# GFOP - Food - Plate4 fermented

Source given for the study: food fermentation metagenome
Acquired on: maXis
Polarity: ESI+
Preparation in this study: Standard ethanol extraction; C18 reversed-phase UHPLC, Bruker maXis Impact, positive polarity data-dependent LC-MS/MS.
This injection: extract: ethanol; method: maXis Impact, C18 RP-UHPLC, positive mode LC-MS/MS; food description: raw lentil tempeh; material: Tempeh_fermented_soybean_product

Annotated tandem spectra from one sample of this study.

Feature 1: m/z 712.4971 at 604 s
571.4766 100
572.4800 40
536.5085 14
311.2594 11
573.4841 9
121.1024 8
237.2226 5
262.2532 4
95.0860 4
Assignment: Lipid PE 34:4 (C39H70NO8P, [M+H]+); chains and positions are not fixed. (p = 0.95).
Peak formulas, by exact mass: m/z 571.4766 C37H63O4+ (loss of C2H8NO4P) | m/z 311.2594 C19H35O3+ | m/z 262.2532 C18H32N+ | m/z 237.2226 C16H29O+ | m/z 121.1024 C9H13+ | m/z 95.0860 C7H11+

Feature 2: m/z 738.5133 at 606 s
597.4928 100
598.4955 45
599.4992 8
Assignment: Ion C41H73NO8P+, likely [M+H]+ of C41H72NO8P; structure open. Likely class: Glycerophospholipids. (p = 1.00).
Peak formulas, by exact mass: m/z 597.4928 C39H65O4+ (loss of C2H8NO4P)

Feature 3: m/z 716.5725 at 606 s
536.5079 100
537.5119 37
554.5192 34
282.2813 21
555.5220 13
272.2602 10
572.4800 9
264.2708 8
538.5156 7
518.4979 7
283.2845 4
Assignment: Ion C40H78NO9+, likely [M+H]+ of C40H77NO9; structure open. Likely class: Sphingolipids. (p = 0.99).
Peak formulas, by exact mass: m/z 554.5192 C34H68NO4+ (loss of C6H10O5) | m/z 536.5079 C34H66NO3+ (loss of C6H12O6) | m/z 518.4979 C34H64NO2+ (loss of C6H14O7) | m/z 282.2813 C18H36NO+ | m/z 272.2602 C16H34NO2+ | m/z 264.2708 C18H34N+

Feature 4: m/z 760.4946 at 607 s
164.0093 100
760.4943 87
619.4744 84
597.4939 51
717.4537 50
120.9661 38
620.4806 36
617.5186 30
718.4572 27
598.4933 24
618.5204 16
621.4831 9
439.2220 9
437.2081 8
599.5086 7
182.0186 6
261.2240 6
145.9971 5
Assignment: Ion C41H72NNaO8P+, likely [M+Na]+ of C41H72NO8P; structure open. Likely class: Glycerophospholipids. (p = 0.93).
Peak formulas, by exact mass: m/z 760.4943 precursor | m/z 717.4537 C39H67NaO8P+ (loss of C2H5N) | m/z 618.5204 C40H69NNaO2+ (loss of CH3O6P) | m/z 617.5186 C39H69O5+ (loss of C2H3NNaO3P) | m/z 261.2240 C18H29O+ | m/z 182.0186 C2H10NNaO5P+ | m/z 145.9971 C2H6NNaO3P+

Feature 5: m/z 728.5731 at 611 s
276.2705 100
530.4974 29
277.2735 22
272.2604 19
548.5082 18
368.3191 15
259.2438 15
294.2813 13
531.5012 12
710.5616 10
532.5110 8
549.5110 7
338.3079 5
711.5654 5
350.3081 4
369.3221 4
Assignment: Lipid HexCer 35:2;O3 (C41H77NO9, [M+H]+); chains and positions are not fixed. (p = 0.96).
Peak formulas, by exact mass: m/z 710.5616 C41H76NO8+ (loss of H2O) | m/z 548.5082 C35H66NO3+ (loss of C6H12O6) | m/z 532.5110 C35H66NO2+ (loss of C6H12O7) | m/z 530.4974 C35H64NO2+ (loss of C6H14O7) | m/z 368.3191 C22H42NO3+ | m/z 350.3081 C22H40NO2+ | m/z 338.3079 C21H40NO2+ | m/z 294.2813 C19H36NO+ | m/z 276.2705 C19H34N+ | m/z 272.2604 C16H34NO2+ | m/z 259.2438 C19H31+

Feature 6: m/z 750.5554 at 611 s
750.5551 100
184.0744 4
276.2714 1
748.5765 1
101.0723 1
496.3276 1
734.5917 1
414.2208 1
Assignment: Unknown.

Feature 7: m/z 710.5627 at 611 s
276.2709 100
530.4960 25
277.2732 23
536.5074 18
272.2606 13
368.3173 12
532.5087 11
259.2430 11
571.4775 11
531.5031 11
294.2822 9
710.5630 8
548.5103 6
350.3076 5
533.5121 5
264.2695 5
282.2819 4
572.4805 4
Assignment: Composition C41H76NO8+; not identified further. (p = 0.99).
Peak formulas, by exact mass: m/z 710.5630 precursor | m/z 536.5074 C34H66NO3+ (loss of C7H10O5) | m/z 532.5087 C35H66NO2+ (loss of C6H10O6) | m/z 531.5031 C32H67O5+ (loss of C9H9NO3) | m/z 530.4960 C35H64NO2+ (loss of C6H12O6) | m/z 368.3173 C22H42NO3+ | m/z 350.3076 C22H40NO2+ | m/z 294.2822 C19H36NO+ | m/z 282.2819 C18H36NO+ | m/z 276.2709 C19H34N+ | m/z 272.2606 C16H34NO2+ | m/z 264.2695 C18H34N+ | m/z 259.2430 C19H31+

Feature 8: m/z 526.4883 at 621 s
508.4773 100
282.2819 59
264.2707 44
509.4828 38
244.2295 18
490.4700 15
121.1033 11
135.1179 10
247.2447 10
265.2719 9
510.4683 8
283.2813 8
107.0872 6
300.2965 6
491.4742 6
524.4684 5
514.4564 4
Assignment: Composition C32H64NO4+; not identified further. Likely class: Sphingolipids. (p = 1.00).
Peak formulas, by exact mass: m/z 508.4773 C32H62NO3+ (loss of H2O) | m/z 282.2819 C18H36NO+ | m/z 264.2707 C18H34N+ | m/z 244.2295 C14H30NO2+ | m/z 135.1179 C10H15+ | m/z 107.0872 C8H11+

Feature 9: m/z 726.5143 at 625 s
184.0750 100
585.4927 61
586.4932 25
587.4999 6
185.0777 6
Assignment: Composition C40H73NO8P+; not identified further. Likely class: Glycerophospholipids. (p = 0.99).
Peak formulas, by exact mass: m/z 585.4927 C38H65O4+ (loss of C2H8NO4P)

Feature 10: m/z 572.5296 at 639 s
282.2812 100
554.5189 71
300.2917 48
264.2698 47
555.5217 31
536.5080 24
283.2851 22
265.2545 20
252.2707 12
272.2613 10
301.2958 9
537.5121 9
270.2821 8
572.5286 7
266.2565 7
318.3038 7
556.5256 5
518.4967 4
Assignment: Ion C34H70NO5+, likely [M+H]+ of C34H69NO5; structure open. (p = 0.97).
Peak formulas, by exact mass: m/z 572.5286 precursor | m/z 554.5189 C34H68NO4+ (loss of H2O) | m/z 536.5080 C34H66NO3+ (loss of 2 H2O) | m/z 518.4967 C34H64NO2+ (loss of 3 H2O) | m/z 300.2917 C18H38NO2+ | m/z 282.2812 C18H36NO+ | m/z 265.2545 C18H33O+ | m/z 264.2698 C18H34N+ | m/z 252.2707 C17H34N+

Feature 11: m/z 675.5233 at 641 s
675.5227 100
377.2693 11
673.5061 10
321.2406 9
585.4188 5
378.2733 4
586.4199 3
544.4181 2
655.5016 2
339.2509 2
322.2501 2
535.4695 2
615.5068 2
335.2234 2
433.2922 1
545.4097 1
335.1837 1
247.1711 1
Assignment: No confident match or formula.

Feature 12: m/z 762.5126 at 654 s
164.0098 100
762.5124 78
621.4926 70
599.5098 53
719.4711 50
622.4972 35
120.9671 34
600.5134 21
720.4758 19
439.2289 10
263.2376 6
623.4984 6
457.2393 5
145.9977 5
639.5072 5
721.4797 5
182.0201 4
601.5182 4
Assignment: Ion C41H74NNaO8P+, likely [M+Na]+ of C41H74NO8P; structure open. Likely class: Glycerophospholipids. (p = 0.95).
Peak formulas, by exact mass: m/z 762.5124 precursor | m/z 457.2393 C23H38O7P+ | m/z 263.2376 C18H31O+ | m/z 145.9977 C2H6NNaO3P+ | m/z 120.9671 C2H2O4P+

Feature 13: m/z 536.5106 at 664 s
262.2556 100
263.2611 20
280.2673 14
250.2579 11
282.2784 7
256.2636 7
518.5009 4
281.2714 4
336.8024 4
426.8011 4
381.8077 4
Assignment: Ion C34H66NO3+, likely [M+H]+ of C34H65NO3; structure open. Likely class: Sphingolipids. (p = 0.97).
Peak formulas, by exact mass: m/z 282.2784 C18H36NO+ | m/z 262.2556 C18H32N+ | m/z 256.2636 C16H34NO+

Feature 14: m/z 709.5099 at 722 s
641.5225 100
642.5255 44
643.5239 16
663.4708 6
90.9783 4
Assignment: Not annotated.

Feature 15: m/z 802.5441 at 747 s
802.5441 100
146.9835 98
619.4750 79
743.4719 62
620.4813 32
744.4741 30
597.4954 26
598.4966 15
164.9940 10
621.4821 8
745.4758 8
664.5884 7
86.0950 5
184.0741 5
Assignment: Lipid PC 36:5 (C44H78NO8P, [M+Na]+); chains and positions are not fixed. (p = 0.98).
Peak formulas, by exact mass: m/z 802.5441 precursor | m/z 664.5884 C41H78NO5+ (loss of C3NaO3P) | m/z 146.9835 C4H4O4P+ | m/z 86.0950 C5H12N+

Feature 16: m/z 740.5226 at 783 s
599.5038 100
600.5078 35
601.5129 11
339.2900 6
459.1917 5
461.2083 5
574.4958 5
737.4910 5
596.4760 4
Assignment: PE 36:4, C41H74NO8P, [M+H]+; phosphatidylethanolamine by its class-specific fragments.
Peak formulas, by exact mass: m/z 599.5038 C39H67O4+ (loss of C2H8NO4P) | m/z 596.4760 C35H67NO4P+ (loss of C6H8O4) | m/z 339.2900 C21H39O3+

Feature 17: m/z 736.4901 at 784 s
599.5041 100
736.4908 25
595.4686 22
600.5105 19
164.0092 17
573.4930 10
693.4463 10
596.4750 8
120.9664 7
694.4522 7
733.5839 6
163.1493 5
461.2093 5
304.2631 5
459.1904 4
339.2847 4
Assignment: Ion C39H72NNaO8P+, likely [M+Na]+ of C39H72NO8P; structure open. Likely class: Glycerophospholipids. (p = 0.94).
Peak formulas, by exact mass: m/z 736.4908 precursor | m/z 693.4463 C37H67NaO8P+ (loss of C2H5N) | m/z 599.5041 C37H68NaO4+ (loss of C2H4NO4P) | m/z 595.4686 C37H64NaO4+ (loss of C2H8NO4P) | m/z 163.1493 C12H19+

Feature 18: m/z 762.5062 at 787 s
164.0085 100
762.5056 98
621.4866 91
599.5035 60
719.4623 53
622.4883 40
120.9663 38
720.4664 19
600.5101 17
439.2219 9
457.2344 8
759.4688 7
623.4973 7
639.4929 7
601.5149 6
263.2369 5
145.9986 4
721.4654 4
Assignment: Ion C41H74NNaO8P+, likely [M+Na]+ of C41H74NO8P; structure open. (p = 0.95).
Peak formulas, by exact mass: m/z 762.5056 precursor | m/z 719.4623 C39H69NaO8P+ (loss of C2H5N)

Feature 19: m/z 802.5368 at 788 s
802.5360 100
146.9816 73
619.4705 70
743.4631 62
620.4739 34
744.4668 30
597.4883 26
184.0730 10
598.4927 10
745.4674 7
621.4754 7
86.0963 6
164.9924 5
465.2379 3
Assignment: Lipid PC 36:5 (C44H78NO8P, [M+Na]+); chains and positions are not fixed. (p = 0.98).
Peak formulas, by exact mass: m/z 802.5360 precursor | m/z 743.4631 C41H69NaO8P+ (loss of C3H9N) | m/z 164.9924 C2H7NaO5P+ | m/z 146.9816 C2H5NaO4P+ | m/z 86.0963 C5H12N+
